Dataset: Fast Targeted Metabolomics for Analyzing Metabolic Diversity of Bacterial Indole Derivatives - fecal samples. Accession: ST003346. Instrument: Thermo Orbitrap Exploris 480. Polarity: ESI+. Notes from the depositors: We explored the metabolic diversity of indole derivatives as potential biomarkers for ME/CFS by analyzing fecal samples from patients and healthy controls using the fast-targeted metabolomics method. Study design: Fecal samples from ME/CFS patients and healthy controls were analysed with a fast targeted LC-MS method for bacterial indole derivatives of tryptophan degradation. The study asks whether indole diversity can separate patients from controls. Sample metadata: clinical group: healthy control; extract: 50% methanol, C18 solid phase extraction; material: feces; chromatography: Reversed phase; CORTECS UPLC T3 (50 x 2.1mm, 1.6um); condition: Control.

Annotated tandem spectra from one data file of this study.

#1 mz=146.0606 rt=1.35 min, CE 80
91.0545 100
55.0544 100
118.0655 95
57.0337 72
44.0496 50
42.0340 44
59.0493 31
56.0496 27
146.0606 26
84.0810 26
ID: Ion formula C9H8NO+; adduct and structure open.
Assigned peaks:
- 42.0340 = C2H4N+ (loss of C7H4O)
- 57.0337 = C3H5O+ (loss of C6H3N)
- 91.0545 = C7H7+ (loss of C2HNO)
- 118.0655 = C8H8N+ (loss of CO)
- 146.0606 = precursor

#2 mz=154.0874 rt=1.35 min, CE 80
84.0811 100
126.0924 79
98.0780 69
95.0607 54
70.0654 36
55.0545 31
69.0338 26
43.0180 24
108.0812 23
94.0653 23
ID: Ion formula C8H12NO2+; adduct and structure open.
Assigned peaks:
- 43.0180 = C2H3O+ (loss of C6H9NO)
- 55.0545 = C4H7+ (loss of C4H5NO2)
- 69.0338 = C4H5O+ (loss of C4H7NO)
- 70.0654 = C4H8N+ (loss of C4H4O2)
- 84.0811 = C5H10N+ (loss of C3H2O2)
- 94.0653 = C6H8N+ (loss of C2H4O2)
- 108.0812 = C7H10N+ (loss of CH2O2)
- 126.0924 = C7H12NO+ (loss of CO)

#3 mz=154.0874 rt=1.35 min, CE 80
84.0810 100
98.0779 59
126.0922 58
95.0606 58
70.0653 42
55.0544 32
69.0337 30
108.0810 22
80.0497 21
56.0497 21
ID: Ion formula C8H12NO2+; adduct and structure open.
Assigned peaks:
- 55.0544 = C4H7+ (loss of C4H5NO2)
- 56.0497 = C3H6N+ (loss of C5H6O2)
- 69.0337 = C4H5O+ (loss of C4H7NO)
- 70.0653 = C4H8N+ (loss of C4H4O2)
- 80.0497 = C5H6N+ (loss of C3H6O2)
- 84.0810 = C5H10N+ (loss of C3H2O2)
- 108.0810 = C7H10N+ (loss of CH2O2)
- 126.0922 = C7H12NO+ (loss of CO)
